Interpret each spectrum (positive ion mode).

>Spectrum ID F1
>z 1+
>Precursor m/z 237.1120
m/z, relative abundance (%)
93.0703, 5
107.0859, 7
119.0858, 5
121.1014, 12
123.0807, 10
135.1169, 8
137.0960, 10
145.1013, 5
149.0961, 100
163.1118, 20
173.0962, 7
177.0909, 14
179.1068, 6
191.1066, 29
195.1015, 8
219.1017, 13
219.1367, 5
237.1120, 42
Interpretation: The ion is C13H17O4+. Observed at 585 s.
Fragment ions: m/z 93.0703 C7H9+ | m/z 107.0859 C8H11+ | m/z 119.0858 C9H11+ | m/z 135.1169 C10H15+ | m/z 145.1013 C11H13+ (C2H4O4 lost) | m/z 149.0961 C10H13O+ (C3H4O3 lost) | m/z 163.1118 C11H15O+ (C2H2O3 lost) | m/z 173.0962 C12H13O+ (CH2O2 + H2O lost) | m/z 177.0909 C11H13O2+ (C2H4O2 lost) | m/z 179.1068 C11H15O2+ (C2H2O2 lost) | m/z 191.1066 C12H15O2+ (CH2O2 lost) | m/z 195.1015 C11H15O3+ (C2H2O lost) | m/z 219.1017 C13H15O3+ (H2O lost) | m/z 237.1120 precursor

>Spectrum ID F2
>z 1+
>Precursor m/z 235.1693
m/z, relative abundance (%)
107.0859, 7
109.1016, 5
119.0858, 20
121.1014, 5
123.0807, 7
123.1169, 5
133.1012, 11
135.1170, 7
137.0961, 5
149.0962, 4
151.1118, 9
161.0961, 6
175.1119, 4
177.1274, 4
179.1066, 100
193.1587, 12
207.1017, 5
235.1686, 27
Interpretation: The ion is C15H23O2+. Observed at 586 s.
Fragment ions: m/z 107.0859 C8H11+ | m/z 109.1016 C8H13+ | m/z 119.0858 C9H11+ | m/z 123.1169 C9H15+ | m/z 133.1012 C10H13+ | m/z 135.1170 C10H15+ | m/z 149.0962 C10H13O+ (C5H10O lost) | m/z 151.1118 C10H15O+ (C5H8O lost) | m/z 161.0961 C11H13O+ (C4H10O lost) | m/z 177.1274 C12H17O+ (C3H6O lost) | m/z 179.1066 C11H15O2+ (C4H8 lost) | m/z 193.1587 C13H21O+ (C2H2O lost) | m/z 235.1686 precursor

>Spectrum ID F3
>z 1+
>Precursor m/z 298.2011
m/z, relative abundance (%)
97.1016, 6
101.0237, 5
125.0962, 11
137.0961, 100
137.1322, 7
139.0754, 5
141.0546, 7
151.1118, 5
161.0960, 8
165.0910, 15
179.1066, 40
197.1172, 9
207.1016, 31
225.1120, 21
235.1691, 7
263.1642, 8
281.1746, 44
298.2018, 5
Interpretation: The ion is C16H28NO4+. Observed at 587 s.
Fragment ions: m/z 97.1016 C7H13+ | m/z 101.0237 C4H5O3+ | m/z 125.0962 C8H13O+ | m/z 137.1322 C10H17+ | m/z 139.0754 C8H11O2+ | m/z 141.0546 C7H9O3+ | m/z 151.1118 C10H15O+ | m/z 161.0960 C11H13O+ | m/z 165.0910 C10H13O2+ | m/z 179.1066 C11H15O2+ | m/z 197.1172 C11H17O3+ | m/z 225.1120 C12H17O4+ (C4H11N lost) | m/z 235.1691 C15H23O2+ (CH5NO2 lost) | m/z 263.1642 C16H23O3+ (H2O + NH3 lost) | m/z 281.1746 C16H25O4+ (NH3 lost) | m/z 298.2018 precursor

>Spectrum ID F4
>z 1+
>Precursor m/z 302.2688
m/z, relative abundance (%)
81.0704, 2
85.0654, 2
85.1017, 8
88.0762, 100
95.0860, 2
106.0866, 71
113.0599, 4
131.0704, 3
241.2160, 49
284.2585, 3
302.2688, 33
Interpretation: Ion C17H36NO3+, likely [M+H]+ of C17H35NO3; structure open. Likely class: Fatty Acyls. Observed at 590 s.
Possible structures for C17H35NO3 [M+H]+ (probability): 0.48 N,N-bis(2-hydroxyethyl)tridecanamide, CCCCCCCCCCCCC(=O)N(CCO)CCO | 0.06 2-(2-hydroxyethylamino)ethyl tridecanoate, CCCCCCCCCCCCC(=O)OCCNCCO | 0.46 other
Fragment ions: m/z 85.1017 C6H13+ | m/z 88.0762 C4H10NO+ | m/z 106.0866 C4H12NO2+ | m/z 241.2160 C15H29O2+ (C2H7NO lost) | m/z 302.2688 precursor

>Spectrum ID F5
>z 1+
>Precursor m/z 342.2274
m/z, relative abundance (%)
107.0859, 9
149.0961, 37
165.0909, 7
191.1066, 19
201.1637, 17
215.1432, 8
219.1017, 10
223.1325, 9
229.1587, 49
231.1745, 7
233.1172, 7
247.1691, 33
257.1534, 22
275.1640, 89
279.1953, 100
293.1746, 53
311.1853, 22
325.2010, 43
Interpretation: Ion C18H32NO5+, likely [M+NH4]+ of C18H28O5; structure open. Observed at 596 s.
Fragment ions: m/z 107.0859 C8H11+ | m/z 149.0961 C10H13O+ | m/z 165.0909 C10H13O2+ | m/z 201.1637 C15H21+ | m/z 215.1432 C15H19O+ | m/z 229.1587 C16H21O+ | m/z 231.1745 C16H23O+ | m/z 247.1691 C16H23O2+ (C2H9NO3 lost) | m/z 279.1953 C17H27O3+ (CH5NO2 lost) | m/z 293.1746 C17H25O4+ (CH7NO lost) | m/z 311.1853 C17H27O5+ (CH5N lost) | m/z 325.2010 C18H29O5+ (NH3 lost)

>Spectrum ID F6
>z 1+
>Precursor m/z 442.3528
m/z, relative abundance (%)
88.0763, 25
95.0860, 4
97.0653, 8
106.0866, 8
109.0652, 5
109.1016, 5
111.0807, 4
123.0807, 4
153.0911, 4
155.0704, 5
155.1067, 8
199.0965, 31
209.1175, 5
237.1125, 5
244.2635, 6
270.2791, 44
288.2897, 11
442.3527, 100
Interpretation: Ion C25H48NO5+; neutral C25H47NO5, RDBE 3; structure open. Observed at 597 s.
Fragment ions: m/z 88.0763 C4H10NO+ | m/z 95.0860 C7H11+ | m/z 97.0653 C6H9O+ | m/z 106.0866 C4H12NO2+ | m/z 109.0652 C7H9O+ | m/z 109.1016 C8H13+ | m/z 111.0807 C7H11O+ | m/z 153.0911 C9H13O2+ | m/z 155.0704 C8H11O3+ | m/z 155.1067 C9H15O2+ | m/z 199.0965 C10H15O4+ | m/z 209.1175 C12H17O3+ | m/z 237.1125 C13H17O4+ | m/z 244.2635 C15H34NO+ | m/z 270.2791 C17H36NO+ | m/z 288.2897 C17H38NO2+ | m/z 442.3527 precursor

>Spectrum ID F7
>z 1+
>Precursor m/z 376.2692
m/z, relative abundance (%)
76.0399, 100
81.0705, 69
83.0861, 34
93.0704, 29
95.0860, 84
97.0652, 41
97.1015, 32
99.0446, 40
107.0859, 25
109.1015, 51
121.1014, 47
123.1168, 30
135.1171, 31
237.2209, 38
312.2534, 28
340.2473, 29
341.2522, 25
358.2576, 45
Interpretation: Ion C19H38NO6+, likely [M+H]+ of C19H37NO6; structure open. Likely class: Carboxylic acids and derivatives. Observed at 598 s.
Fragment ions: m/z 76.0399 C2H6NO2+ | m/z 81.0705 C6H9+ | m/z 83.0861 C6H11+ | m/z 93.0704 C7H9+ | m/z 95.0860 C7H11+ | m/z 97.0652 C6H9O+ | m/z 97.1015 C7H13+ | m/z 99.0446 C5H7O2+ | m/z 107.0859 C8H11+ | m/z 109.1015 C8H13+ | m/z 123.1168 C9H15+ | m/z 135.1171 C10H15+ | m/z 312.2534 C18H34NO3+ (CH2O2 + H2O lost)

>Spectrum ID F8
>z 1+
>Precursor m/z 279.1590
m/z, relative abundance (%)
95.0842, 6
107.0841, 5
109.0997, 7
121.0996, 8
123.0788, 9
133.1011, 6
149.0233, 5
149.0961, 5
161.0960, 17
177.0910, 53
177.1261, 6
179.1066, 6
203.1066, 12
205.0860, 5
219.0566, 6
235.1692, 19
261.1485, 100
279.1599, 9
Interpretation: Ion C16H23O4+, likely [M+H]+ of C16H22O4; structure open. Observed at 602 s.
Fragment ions: m/z 133.1011 C10H13+ | m/z 149.0233 C8H5O3+ | m/z 149.0961 C10H13O+ | m/z 161.0960 C11H13O+ | m/z 177.0910 C11H13O2+ | m/z 179.1066 C11H15O2+ | m/z 203.1066 C13H15O2+ (C3H8O2 lost) | m/z 205.0860 C12H13O3+ (C4H10O lost) | m/z 235.1692 C15H23O2+ (CO2 lost) | m/z 261.1485 C16H21O3+ (H2O lost) | m/z 279.1599 precursor

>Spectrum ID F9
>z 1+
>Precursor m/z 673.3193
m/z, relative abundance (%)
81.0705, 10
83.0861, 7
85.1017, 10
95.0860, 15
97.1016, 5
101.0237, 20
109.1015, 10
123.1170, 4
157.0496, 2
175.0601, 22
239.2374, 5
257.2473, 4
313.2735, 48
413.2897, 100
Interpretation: Lipid PI 20:1;O2 (C29H53O15P, [M+H]+); chains and positions are not fixed. Observed at 607 s.
Fragment ions: m/z 81.0705 C6H9+ | m/z 83.0861 C6H11+ | m/z 85.1017 C6H13+ | m/z 95.0860 C7H11+ | m/z 97.1016 C7H13+ | m/z 101.0237 C4H5O3+ | m/z 109.1015 C8H13+ | m/z 123.1170 C9H15+ | m/z 175.0601 C7H11O5+ | m/z 239.2374 C16H31O+ | m/z 413.2897 C23H41O6+

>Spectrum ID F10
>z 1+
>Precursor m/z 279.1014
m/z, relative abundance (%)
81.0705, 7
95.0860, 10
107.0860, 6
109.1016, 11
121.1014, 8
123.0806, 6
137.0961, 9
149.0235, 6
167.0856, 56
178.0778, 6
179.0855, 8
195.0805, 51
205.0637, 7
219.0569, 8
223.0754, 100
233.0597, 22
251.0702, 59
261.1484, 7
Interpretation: The ion is C18H15O3+. Observed at 612 s.
Fragment ions: m/z 81.0705 C6H9+ | m/z 149.0235 C8H5O3+ | m/z 167.0856 C13H11+ | m/z 179.0855 C14H11+ | m/z 195.0805 C14H11O+ (C4H4O2 lost) | m/z 223.0754 C15H11O2+ (C3H4O lost) | m/z 233.0597 C16H9O2+ (C2H6O lost) | m/z 251.0702 C16H11O3+ (C2H4 lost)

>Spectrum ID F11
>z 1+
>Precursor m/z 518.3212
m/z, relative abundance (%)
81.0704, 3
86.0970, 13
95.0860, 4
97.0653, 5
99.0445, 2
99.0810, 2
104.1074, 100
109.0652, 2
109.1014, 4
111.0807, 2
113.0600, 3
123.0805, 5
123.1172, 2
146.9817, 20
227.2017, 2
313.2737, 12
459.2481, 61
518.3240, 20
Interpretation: C24H50NO7P, seen as [M+Na]+: LPC 16:0. Compound class: lysophosphatidylcholine. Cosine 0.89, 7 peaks. Observed at 612 s.
Fragment ions: m/z 81.0704 C6H9+ | m/z 86.0970 C5H12N+ | m/z 95.0860 C7H11+ | m/z 104.1074 C5H14NO+ | m/z 109.1014 C8H13+ | m/z 146.9817 C2H5NaO4P+ | m/z 313.2737 C19H37O3+ | m/z 459.2481 C21H41NaO7P+ (C3H9N lost) | m/z 518.3240 precursor

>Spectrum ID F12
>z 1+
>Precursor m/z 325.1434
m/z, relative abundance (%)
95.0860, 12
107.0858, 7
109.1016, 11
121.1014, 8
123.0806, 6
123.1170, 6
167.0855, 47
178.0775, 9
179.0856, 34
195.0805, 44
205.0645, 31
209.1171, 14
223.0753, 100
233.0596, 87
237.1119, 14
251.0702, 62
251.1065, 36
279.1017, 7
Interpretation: Ion C20H21O4+, likely [M+H]+ of C20H20O4; structure open. Observed at 614 s.
Possible structures for C20H20O4 [M+H]+ (probability): 0.34 diethyl (E)-2,3-diphenylbut-2-enedioate, CCOC(=O)C(=C(C(=O)OCC)c1ccccc1)c1ccccc1 | 0.66 other
Fragment ions: m/z 95.0860 C7H11+ | m/z 107.0858 C8H11+ | m/z 109.1016 C8H13+ | m/z 123.1170 C9H15+ | m/z 167.0855 C13H11+ | m/z 179.0856 C14H11+ | m/z 195.0805 C14H11O+ | m/z 205.0645 C15H9O+ | m/z 209.1171 C12H17O3+ | m/z 223.0753 C15H11O2+ | m/z 251.0702 C16H11O3+ (C4H10O lost) | m/z 251.1065 C17H15O2+ (C3H6O2 lost) | m/z 279.1017 C18H15O3+ (C2H6O lost)

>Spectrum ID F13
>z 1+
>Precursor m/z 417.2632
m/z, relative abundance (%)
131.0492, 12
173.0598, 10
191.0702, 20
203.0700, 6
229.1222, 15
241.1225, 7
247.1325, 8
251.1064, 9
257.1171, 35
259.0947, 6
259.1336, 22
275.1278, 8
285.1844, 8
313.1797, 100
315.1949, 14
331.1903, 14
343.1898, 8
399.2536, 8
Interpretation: The ion is C25H37O5+. Observed at 616 s.
Fragment ions: m/z 131.0492 C9H7O+ | m/z 173.0598 C11H9O2+ | m/z 191.0702 C11H11O3+ | m/z 203.0700 C12H11O3+ | m/z 229.1222 C15H17O2+ | m/z 241.1225 C16H17O2+ | m/z 257.1171 C16H17O3+ | m/z 259.1336 C16H19O3+ | m/z 275.1278 C16H19O4+ | m/z 313.1797 C20H25O3+ | m/z 331.1903 C20H27O4+ (C5H10O lost) | m/z 399.2536 C25H35O4+ (H2O lost)

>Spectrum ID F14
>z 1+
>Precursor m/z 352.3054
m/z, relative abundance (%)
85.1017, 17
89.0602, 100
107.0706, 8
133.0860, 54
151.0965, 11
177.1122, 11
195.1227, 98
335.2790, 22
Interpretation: Ion C18H42NO5+, likely [M+NH4]+ of C18H38O5; structure open. Likely class: Organooxygen compounds. Observed at 616 s.
Possible structures for C18H38O5 [M+NH4]+ (probability): 0.37 2-[2-[2-(2-decoxyethoxy)ethoxy]ethoxy]ethanol, CCCCCCCCCCOCCOCCOCCOCCO | 0.05 2-[2-[2-[2-(8-methylnonoxy)ethoxy]ethoxy]ethoxy]ethanol, CC(C)CCCCCCCOCCOCCOCCOCCO | 0.58 other
Fragment ions: m/z 85.1017 C6H13+ | m/z 107.0706 C4H11O3+ | m/z 151.0965 C6H15O4+ | m/z 195.1227 C8H19O5+

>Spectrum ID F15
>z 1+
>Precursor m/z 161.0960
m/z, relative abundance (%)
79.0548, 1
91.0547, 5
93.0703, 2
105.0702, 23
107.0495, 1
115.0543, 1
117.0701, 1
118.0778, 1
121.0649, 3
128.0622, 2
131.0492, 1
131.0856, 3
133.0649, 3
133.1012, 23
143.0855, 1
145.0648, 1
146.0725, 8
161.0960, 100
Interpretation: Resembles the [M+H]+ spectrum of 4-Phenyl-3-buten-2-one (CC(=O)C=Cc1ccccc1, m/z 147.0804); the precursor differs by +CH2. Ion C11H13O+, neutral C11H12O. Suggests one more CH2 (methylated form or homolog). The scaffold is a hypothesis. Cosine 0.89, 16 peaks. Observed at 617 s.
Fragment ions: m/z 79.0548 C6H7+ (C5H6O lost) | m/z 91.0547 C7H7+ (C4H6O lost) | m/z 93.0703 C7H9+ (C4H4O lost) | m/z 105.0702 C8H9+ (C3H4O lost) | m/z 107.0495 C7H7O+ (C4H6 lost) | m/z 115.0543 C9H7+ (C2H6O lost) | m/z 117.0701 C9H9+ (C2H4O lost) | m/z 121.0649 C8H9O+ (C3H4 lost) | m/z 131.0492 C9H7O+ (C2H6 lost) | m/z 131.0856 C10H11+ (CH2O lost) | m/z 133.1012 C10H13+ (CO lost) | m/z 143.0855 C11H11+ (H2O lost) | m/z 145.0648 C10H9O+ (CH4 lost) | m/z 146.0725 C10H10O+• | m/z 161.0960 precursor

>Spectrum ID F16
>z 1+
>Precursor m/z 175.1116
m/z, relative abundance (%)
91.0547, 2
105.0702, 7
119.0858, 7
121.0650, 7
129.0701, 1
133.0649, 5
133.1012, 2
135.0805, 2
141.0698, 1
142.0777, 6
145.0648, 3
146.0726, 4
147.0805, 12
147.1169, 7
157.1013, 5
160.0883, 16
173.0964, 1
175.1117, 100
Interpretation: The ion is C12H15O+. Observed at 617 s.
Fragment ions: m/z 91.0547 C7H7+ (C5H8O lost) | m/z 105.0702 C8H9+ (C4H6O lost) | m/z 119.0858 C9H11+ (C3H4O lost) | m/z 121.0650 C8H9O+ (C4H6 lost) | m/z 129.0701 C10H9+ (C2H6O lost) | m/z 133.0649 C9H9O+ (C3H6 lost) | m/z 133.1012 C10H13+ (C2H2O lost) | m/z 135.0805 C9H11O+ (C3H4 lost) | m/z 141.0698 C11H9+ (CH6O lost) | m/z 142.0777 C11H10+• | m/z 145.0648 C10H9O+ (C2H6 lost) | m/z 146.0726 C10H10O+• | m/z 147.0805 C10H11O+ (C2H4 lost) | m/z 147.1169 C11H15+ (CO lost) | m/z 157.1013 C12H13+ (H2O lost) | m/z 160.0883 C11H12O+• | m/z 175.1117 precursor

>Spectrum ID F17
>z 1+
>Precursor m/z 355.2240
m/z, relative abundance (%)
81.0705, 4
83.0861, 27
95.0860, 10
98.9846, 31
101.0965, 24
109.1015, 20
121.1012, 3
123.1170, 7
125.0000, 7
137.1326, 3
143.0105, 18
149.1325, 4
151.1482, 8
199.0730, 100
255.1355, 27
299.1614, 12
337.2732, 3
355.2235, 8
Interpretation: Ion C16H36O6P+, likely [M+H]+ of C16H35O6P; structure open. Likely class: Organic phosphoric acids and derivatives. Observed at 618 s.
Possible structures for C16H35O6P [M+H]+ (probability): 0.22 CCCCOCCOP(=O)(OCCCC)OCCOCCCC (in silico) | 0.78 other
Fragment ions: m/z 81.0705 C6H9+ | m/z 83.0861 C6H11+ | m/z 95.0860 C7H11+ | m/z 98.9846 H4O4P+ | m/z 101.0965 C6H13O+ | m/z 109.1015 C8H13+ | m/z 123.1170 C9H15+ | m/z 125.0000 C2H6O4P+ | m/z 143.0105 C2H8O5P+ | m/z 149.1325 C11H17+ | m/z 151.1482 C11H19+ | m/z 199.0730 C6H16O5P+ | m/z 255.1355 C10H24O5P+ | m/z 355.2235 precursor

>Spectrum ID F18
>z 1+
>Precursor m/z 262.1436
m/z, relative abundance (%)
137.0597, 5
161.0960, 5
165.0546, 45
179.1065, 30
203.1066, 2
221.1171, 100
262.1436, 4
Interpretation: The ion is C15H20NO3+. Observed at 618 s.
Fragment ions: m/z 137.0597 C8H9O2+ | m/z 161.0960 C11H13O+ | m/z 165.0546 C9H9O3+ (C6H11N lost) | m/z 179.1065 C11H15O2+ (C4H5NO lost) | m/z 221.1171 C13H17O3+ (C2H3N lost) | m/z 262.1436 precursor

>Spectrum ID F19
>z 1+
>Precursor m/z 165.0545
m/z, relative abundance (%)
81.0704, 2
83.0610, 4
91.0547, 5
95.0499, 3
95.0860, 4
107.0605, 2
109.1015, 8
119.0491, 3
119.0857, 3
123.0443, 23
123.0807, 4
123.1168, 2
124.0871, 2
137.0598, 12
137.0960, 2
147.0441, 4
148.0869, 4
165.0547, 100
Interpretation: The ion is C9H9O3+. Observed at 619 s.
Fragment ions: m/z 81.0704 C6H9+ (C3O3 lost) | m/z 91.0547 C7H7+ (C2H2O3 lost) | m/z 95.0499 C6H7O+ (C3H2O2 lost) | m/z 119.0491 C8H7O+ (CH2O2 lost) | m/z 123.0443 C7H7O2+ (C2H2O lost) | m/z 137.0598 C8H9O2+ (CO lost) | m/z 147.0441 C9H7O2+ (H2O lost) | m/z 165.0547 precursor

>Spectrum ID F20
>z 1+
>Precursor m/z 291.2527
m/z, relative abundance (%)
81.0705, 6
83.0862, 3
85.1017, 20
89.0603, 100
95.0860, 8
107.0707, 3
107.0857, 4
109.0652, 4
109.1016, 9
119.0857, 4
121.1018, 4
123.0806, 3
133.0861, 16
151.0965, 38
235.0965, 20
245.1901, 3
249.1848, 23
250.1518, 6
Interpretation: Ion C16H35O4+, likely [M+H]+ of C16H34O4; structure open. Likely class: Organooxygen compounds. Observed at 619 s.
Possible structures for C16H34O4 [M+H]+ (probability): 0.30 2-[2-(2-decoxyethoxy)ethoxy]ethanol, CCCCCCCCCCOCCOCCOCCO | 0.16 2-[2-[2-(8-methylnonoxy)ethoxy]ethoxy]ethanol, CC(C)CCCCCCCOCCOCCOCCO | 0.06 2-[2-[2-(7-methylnonoxy)ethoxy]ethoxy]ethanol, CCC(C)CCCCCCOCCOCCOCCO | 0.06 2-[2-[2-(3-methylnonoxy)ethoxy]ethoxy]ethanol, CCCCCCC(C)CCOCCOCCOCCO | 0.42 other
Fragment ions: m/z 81.0705 C6H9+ | m/z 85.1017 C6H13+ | m/z 95.0860 C7H11+ | m/z 107.0857 C8H11+ | m/z 109.1016 C8H13+ | m/z 119.0857 C9H11+ | m/z 151.0965 C6H15O4+

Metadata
MS platform: Q Exactive
Sample metadata: method: positive mode; run type: blank
Study: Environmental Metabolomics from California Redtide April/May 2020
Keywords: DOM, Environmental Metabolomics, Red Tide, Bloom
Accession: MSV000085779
